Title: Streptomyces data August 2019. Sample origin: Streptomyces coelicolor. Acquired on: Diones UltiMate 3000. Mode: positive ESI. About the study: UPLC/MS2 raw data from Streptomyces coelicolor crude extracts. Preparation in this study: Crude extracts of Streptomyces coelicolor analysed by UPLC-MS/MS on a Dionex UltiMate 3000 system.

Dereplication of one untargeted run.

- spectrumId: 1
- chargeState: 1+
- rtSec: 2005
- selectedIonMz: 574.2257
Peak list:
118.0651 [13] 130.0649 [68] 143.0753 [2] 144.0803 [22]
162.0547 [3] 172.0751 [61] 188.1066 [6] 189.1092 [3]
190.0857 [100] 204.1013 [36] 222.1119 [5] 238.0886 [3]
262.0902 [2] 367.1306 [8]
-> No annotation.

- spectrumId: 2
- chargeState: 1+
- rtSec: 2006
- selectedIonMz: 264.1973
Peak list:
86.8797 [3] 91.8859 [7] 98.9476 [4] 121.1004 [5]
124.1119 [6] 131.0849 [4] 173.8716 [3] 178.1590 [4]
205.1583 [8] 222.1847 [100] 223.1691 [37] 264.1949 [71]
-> Peaks explained: 223.1691 C14H23O2+, 222.1847 C14H24NO+, 205.1583 C14H21O+, 124.1119 C8H14N+. Composition C16H26NO2+; not identified further. Confidence 0.99.

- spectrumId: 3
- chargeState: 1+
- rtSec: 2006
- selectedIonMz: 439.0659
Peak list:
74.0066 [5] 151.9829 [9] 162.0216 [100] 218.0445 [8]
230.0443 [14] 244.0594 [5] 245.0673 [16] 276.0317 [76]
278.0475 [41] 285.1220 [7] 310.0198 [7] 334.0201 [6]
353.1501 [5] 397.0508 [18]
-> Not annotated.

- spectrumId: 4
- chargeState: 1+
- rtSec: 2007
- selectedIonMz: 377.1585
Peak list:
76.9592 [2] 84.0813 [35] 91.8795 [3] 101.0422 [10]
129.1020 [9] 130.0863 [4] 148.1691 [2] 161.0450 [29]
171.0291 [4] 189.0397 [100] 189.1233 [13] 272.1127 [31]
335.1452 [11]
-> Fragments: 335.1452 C14H27N2O3S2+, 272.1127 C13H22NOS2+, 189.1233 C8H17N2O3+, 189.0397 C8H13OS2+, 161.0450 C7H13S2+, 84.0813 C5H10N+. Ion C16H29N2O4S2+, likely [M+H]+ of C16H28N2O4S2; structure open. Confidence 0.98.
Structure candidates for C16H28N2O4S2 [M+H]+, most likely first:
- CC(=O)NC(CCCCNC(=O)CCCCC1CCSS1)C(=O)O (in silico), p=22%
- none of these, p=78%

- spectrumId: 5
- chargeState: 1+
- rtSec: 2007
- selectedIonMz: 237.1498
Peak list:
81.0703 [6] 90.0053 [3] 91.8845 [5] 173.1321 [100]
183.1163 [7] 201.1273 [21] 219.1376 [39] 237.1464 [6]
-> Main product ions: 219.1376 C14H19O2+, 201.1273 C14H17O+, 183.1163 C14H15+, 173.1321 C13H17+, 81.0703 C6H9+. Ion C14H21O3+, likely [M+H]+ of C14H20O3; structure open. Confidence 0.74.
Structure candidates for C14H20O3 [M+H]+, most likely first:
- O=C1CC(O)C2CC3CCCC34CCC(O4)C12, p=7%
- C=C1CC2C(CCC3(C)C(O)CCC23)OC1=O, p=4%
- Oblongolide P, CC1CC2C=CC3COC(=O)C3(C)C2CC1O, p=4%
- none of these, p=85%

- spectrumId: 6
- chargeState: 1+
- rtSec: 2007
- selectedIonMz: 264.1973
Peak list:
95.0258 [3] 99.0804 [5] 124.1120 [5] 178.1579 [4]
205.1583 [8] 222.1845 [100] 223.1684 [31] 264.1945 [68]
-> Peaks explained: 223.1684 C14H23O2+, 222.1845 C14H24NO+. Composition C16H26NO2+; not identified further. Confidence 0.99.

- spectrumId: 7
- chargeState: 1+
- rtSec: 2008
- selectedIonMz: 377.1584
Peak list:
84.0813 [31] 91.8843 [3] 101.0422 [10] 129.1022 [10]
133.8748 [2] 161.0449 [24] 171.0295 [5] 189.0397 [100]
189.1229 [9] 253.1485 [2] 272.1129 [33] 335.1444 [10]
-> Fragment formulas: 272.1129 C13H22NOS2+, 189.0397 C8H13OS2+, 84.0813 C5H10N+. Ion C16H29N2O4S2+, likely [M+H]+ of C16H28N2O4S2; structure open. Confidence 0.98.
Structure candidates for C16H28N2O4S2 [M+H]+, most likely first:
- CC(=O)NC(CCCCNC(=O)CCCCC1CCSS1)C(=O)O (in silico), p=22%
- none of these, p=78%

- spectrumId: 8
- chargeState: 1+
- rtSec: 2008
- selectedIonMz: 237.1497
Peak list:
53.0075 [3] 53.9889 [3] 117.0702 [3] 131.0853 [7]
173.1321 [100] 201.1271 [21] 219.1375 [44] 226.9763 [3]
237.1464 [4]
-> Fragment formulas: 219.1375 C14H19O2+, 173.1321 C13H17+. Ion C14H21O3+, likely [M+H]+ of C14H20O3; structure open. Confidence 0.98.
Structure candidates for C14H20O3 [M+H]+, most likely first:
- Oblongolide P, CC1CC2C=CC3COC(=O)C3(C)C2CC1O, p=17%
- Phomaone E, CC1CCC2C(C=CC3COC(=O)C32C)C1O, p=7%
- Ochracene H, CC1CCC2(C)C(=CCCC2O)C=C1C(=O)O, p=3%
- none of these, p=73%
